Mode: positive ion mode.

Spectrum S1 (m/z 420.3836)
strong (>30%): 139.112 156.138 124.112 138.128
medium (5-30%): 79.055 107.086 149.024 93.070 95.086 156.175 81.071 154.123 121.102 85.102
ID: Composition C27H50NO2+; not identified further. (p = 0.97). tR 12.0 min.
Peak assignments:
m/z 79.055 C6H7+
m/z 81.071 C6H9+
m/z 85.102 C6H13+
m/z 93.070 C7H9+
m/z 95.086 C7H11+
m/z 107.086 C8H11+
m/z 121.102 C9H13+
m/z 124.112 C8H14N+
m/z 138.128 C9H16N+
m/z 139.112 C9H15O+
m/z 154.123 C9H16NO+
m/z 156.138 C9H18NO+
m/z 156.175 C10H22N+

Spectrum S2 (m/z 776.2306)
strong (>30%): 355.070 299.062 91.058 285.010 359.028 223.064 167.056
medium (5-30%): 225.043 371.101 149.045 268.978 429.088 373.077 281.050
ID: Unassigned. tR 12.5 min.

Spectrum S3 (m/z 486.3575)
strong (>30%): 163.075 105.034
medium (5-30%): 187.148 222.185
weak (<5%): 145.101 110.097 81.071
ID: Tentative composition C30H48NO4+. (p = 0.80). tR 11.8 min.
Peak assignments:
m/z 81.071 C6H9+
m/z 105.034 C7H5O+
m/z 110.097 C7H12N+
m/z 145.101 C11H13+
m/z 163.075 C10H11O2+
m/z 187.148 C14H19+
m/z 222.185 C14H24NO+

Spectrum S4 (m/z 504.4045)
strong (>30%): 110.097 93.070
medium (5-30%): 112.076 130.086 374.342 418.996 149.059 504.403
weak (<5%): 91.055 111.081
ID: Precursor ion composition C31H54NO4+; no structure assigned. tR 11.5 min.
Peak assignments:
m/z 91.055 C7H7+
m/z 93.070 C7H9+
m/z 110.097 C7H12N+
m/z 111.081 C7H11O+
m/z 112.076 C6H10NO+
m/z 130.086 C6H12NO2+
m/z 149.059 C9H9O2+
m/z 374.342 C25H44NO+
m/z 504.403 C31H54NO4+ precursor

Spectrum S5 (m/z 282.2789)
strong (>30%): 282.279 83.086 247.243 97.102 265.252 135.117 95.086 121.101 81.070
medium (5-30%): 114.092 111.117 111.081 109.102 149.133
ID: C18H35NO, [M+H]+: FA 18:1 amide or an isomer (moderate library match). tR 12.6 min.
Peak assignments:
m/z 81.070 C6H9+
m/z 83.086 C6H11+
m/z 95.086 C7H11+
m/z 97.102 C7H13+
m/z 109.102 C8H13+
m/z 111.081 C7H11O+
m/z 111.117 C8H15+
m/z 114.092 C6H12NO+
m/z 121.101 C9H13+
m/z 135.117 C10H15+
m/z 149.133 C11H17+
m/z 247.243 C18H31+ (H2O + NH3 lost)
m/z 265.252 C18H33O+ (NH3 lost)
m/z 282.279 C18H36NO+ precursor

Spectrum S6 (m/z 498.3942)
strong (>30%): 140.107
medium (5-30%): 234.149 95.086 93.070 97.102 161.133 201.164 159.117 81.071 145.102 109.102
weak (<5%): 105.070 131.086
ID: Composition C32H52NO3+; not identified further. (p = 0.97). tR 12.0 min.
Peak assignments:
m/z 81.071 C6H9+
m/z 93.070 C7H9+
m/z 95.086 C7H11+
m/z 97.102 C7H13+
m/z 105.070 C8H9+
m/z 109.102 C8H13+
m/z 131.086 C10H11+
m/z 140.107 C8H14NO+
m/z 145.102 C11H13+
m/z 159.117 C12H15+
m/z 161.133 C12H17+
m/z 201.164 C15H21+
m/z 234.149 C14H20NO2+

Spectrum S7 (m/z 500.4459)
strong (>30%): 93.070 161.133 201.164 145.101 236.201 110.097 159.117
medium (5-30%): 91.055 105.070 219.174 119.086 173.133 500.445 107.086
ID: Composition C33H58NO2+; not identified further. (p = 0.91). tR 12.4 min.
Peak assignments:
m/z 91.055 C7H7+
m/z 93.070 C7H9+
m/z 105.070 C8H9+
m/z 107.086 C8H11+
m/z 110.097 C7H12N+
m/z 119.086 C9H11+
m/z 145.101 C11H13+
m/z 159.117 C12H15+
m/z 161.133 C12H17+
m/z 173.133 C13H17+
m/z 201.164 C15H21+
m/z 219.174 C15H23O+
m/z 236.201 C15H26NO+
m/z 500.445 C33H58NO2+ precursor

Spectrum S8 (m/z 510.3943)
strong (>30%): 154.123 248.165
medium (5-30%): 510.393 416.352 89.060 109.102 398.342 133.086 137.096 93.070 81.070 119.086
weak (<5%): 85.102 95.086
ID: Composition C33H52NO3+; not identified further. (p = 0.91). tR 11.7 min.
Peak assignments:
m/z 81.070 C6H9+
m/z 85.102 C6H13+
m/z 93.070 C7H9+
m/z 95.086 C7H11+
m/z 109.102 C8H13+
m/z 119.086 C9H11+
m/z 137.096 C9H13O+
m/z 154.123 C9H16NO+
m/z 248.165 C15H22NO2+
m/z 510.393 C33H52NO3+ precursor

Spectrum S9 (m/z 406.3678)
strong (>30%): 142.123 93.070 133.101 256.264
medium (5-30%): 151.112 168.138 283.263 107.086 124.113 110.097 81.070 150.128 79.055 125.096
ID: Tentative composition C26H48NO2+. (p = 0.60). tR 11.6 min.
Peak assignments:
m/z 79.055 C6H7+
m/z 81.070 C6H9+
m/z 93.070 C7H9+
m/z 107.086 C8H11+
m/z 110.097 C7H12N+
m/z 124.113 C8H14N+
m/z 125.096 C8H13O+
m/z 133.101 C10H13+
m/z 142.123 C8H16NO+
m/z 150.128 C10H16N+
m/z 151.112 C10H15O+
m/z 168.138 C10H18NO+
m/z 256.264 C16H34NO+
m/z 283.263 C18H35O2+

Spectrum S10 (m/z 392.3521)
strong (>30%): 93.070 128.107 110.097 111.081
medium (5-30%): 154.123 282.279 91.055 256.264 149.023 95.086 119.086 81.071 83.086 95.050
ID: Composition C25H46NO2+; not identified further. (p = 0.93). tR 11.5 min.
Peak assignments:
m/z 81.071 C6H9+
m/z 83.086 C6H11+
m/z 91.055 C7H7+
m/z 93.070 C7H9+
m/z 95.050 C6H7O+
m/z 95.086 C7H11+
m/z 110.097 C7H12N+
m/z 111.081 C7H11O+
m/z 119.086 C9H11+
m/z 128.107 C7H14NO+
m/z 154.123 C9H16NO+
m/z 256.264 C16H34NO+
m/z 282.279 C18H36NO+

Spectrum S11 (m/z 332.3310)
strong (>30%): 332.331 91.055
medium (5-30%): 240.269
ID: Composition C23H42N+; not identified further. Class: Benzene and substituted derivatives. (p = 1.00). tR 12.9 min.
Peak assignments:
m/z 91.055 C7H7+
m/z 240.269 C16H34N+ (C7H8 lost)
m/z 332.331 C23H42N+ precursor

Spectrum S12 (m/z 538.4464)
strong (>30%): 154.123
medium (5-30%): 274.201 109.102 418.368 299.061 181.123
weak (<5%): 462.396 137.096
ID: Likely formula C32H59NO5 ([M+H]+, ion C32H60NO5+). (p = 0.97). tR 11.7 min.
Chance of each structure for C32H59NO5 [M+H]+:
CCCCCCCCC=CCCCCCCCC(=O)NCC1(CC(=O)OCCOCCOC)CCCCC1 (in silico) 16%
something else 84%
Peak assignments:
m/z 109.102 C8H13+
m/z 137.096 C9H13O+
m/z 154.123 C9H16NO+
m/z 181.123 C11H17O2+
m/z 274.201 C14H28NO4+
m/z 462.396 C29H52NO3+ (C3H8O2 lost)

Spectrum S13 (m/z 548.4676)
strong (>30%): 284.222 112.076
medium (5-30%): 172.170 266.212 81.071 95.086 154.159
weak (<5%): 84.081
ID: Composition C34H62NO4+; not identified further. (p = 0.90). tR 12.2 min.
Peak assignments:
m/z 81.071 C6H9+
m/z 84.081 C5H10N+
m/z 95.086 C7H11+
m/z 112.076 C6H10NO+
m/z 154.159 C10H20N+
m/z 172.170 C10H22NO+
m/z 266.212 C16H28NO2+
m/z 284.222 C16H30NO3+

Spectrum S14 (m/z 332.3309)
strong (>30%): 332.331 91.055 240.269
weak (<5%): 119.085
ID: Composition C23H42N+; not identified further. (p = 1.00). tR 11.7 min.
Peak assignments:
m/z 91.055 C7H7+
m/z 119.085 C9H11+
m/z 240.269 C16H34N+ (C7H8 lost)
m/z 332.331 C23H42N+ precursor

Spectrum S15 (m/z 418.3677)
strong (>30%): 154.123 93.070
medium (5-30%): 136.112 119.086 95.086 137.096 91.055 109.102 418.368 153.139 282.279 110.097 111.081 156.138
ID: Tentative composition C27H48NO2+. (p = 0.60). tR 11.5 min.
Peak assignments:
m/z 91.055 C7H7+
m/z 93.070 C7H9+
m/z 95.086 C7H11+
m/z 109.102 C8H13+
m/z 110.097 C7H12N+
m/z 111.081 C7H11O+
m/z 119.086 C9H11+
m/z 136.112 C9H14N+
m/z 137.096 C9H13O+
m/z 154.123 C9H16NO+
m/z 156.138 C9H18NO+
m/z 418.368 C27H48NO2+ precursor

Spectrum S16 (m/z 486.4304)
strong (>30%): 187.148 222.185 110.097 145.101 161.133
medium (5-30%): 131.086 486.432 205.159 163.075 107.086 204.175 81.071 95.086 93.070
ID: Composition C32H56NO2+; not identified further. (p = 0.98). tR 12.2 min.
Peak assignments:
m/z 81.071 C6H9+
m/z 93.070 C7H9+
m/z 95.086 C7H11+
m/z 107.086 C8H11+
m/z 110.097 C7H12N+
m/z 131.086 C10H11+
m/z 145.101 C11H13+
m/z 161.133 C12H17+
m/z 163.075 C10H11O2+
m/z 187.148 C14H19+
m/z 204.175 C14H22N+
m/z 205.159 C14H21O+
m/z 222.185 C14H24NO+
m/z 486.432 C32H56NO2+ precursor

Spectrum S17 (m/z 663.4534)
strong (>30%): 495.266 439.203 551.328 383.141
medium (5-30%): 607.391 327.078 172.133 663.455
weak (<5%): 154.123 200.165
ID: Unknown. tR 12.5 min.

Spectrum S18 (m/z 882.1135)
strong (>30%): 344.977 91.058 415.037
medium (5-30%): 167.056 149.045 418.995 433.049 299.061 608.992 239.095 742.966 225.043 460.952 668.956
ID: Unassigned. tR 12.0 min.

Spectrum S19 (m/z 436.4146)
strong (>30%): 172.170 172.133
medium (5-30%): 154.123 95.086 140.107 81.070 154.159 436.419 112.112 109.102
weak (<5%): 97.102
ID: Composition C28H54NO2+; not identified further. (p = 0.97). tR 11.8 min.
Peak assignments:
m/z 81.070 C6H9+
m/z 95.086 C7H11+
m/z 97.102 C7H13+
m/z 109.102 C8H13+
m/z 112.112 C7H14N+
m/z 140.107 C8H14NO+
m/z 154.123 C9H16NO+
m/z 154.159 C10H20N+
m/z 172.133 C9H18NO2+
m/z 172.170 C10H22NO+
m/z 436.419 C28H54NO2+ precursor

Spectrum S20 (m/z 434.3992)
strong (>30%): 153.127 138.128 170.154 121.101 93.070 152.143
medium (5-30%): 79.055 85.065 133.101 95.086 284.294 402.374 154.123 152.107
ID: Likely formula C28H51NO2 ([M+H]+, ion C28H52NO2+). (p = 0.76). tR 12.3 min.
Peak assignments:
m/z 79.055 C6H7+
m/z 85.065 C5H9O+
m/z 93.070 C7H9+
m/z 95.086 C7H11+
m/z 121.101 C9H13+
m/z 133.101 C10H13+
m/z 138.128 C9H16N+
m/z 152.107 C9H14NO+
m/z 152.143 C10H18N+
m/z 153.127 C10H17O+
m/z 154.123 C9H16NO+
m/z 170.154 C10H20NO+
m/z 402.374 C27H48NO+ (CH4O lost)

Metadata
Source given for the study: environmental samples
Mass spectrometer: Q Exactive
Preparation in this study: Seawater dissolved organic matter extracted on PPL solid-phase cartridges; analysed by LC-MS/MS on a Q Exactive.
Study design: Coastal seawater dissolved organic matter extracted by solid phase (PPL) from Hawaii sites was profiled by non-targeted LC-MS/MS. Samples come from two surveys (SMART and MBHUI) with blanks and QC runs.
Run details: material: seawater dissolved organic matter (PPL extract); setting: coastal survey (MBHUI); extract: PPL solid phase extraction
Title: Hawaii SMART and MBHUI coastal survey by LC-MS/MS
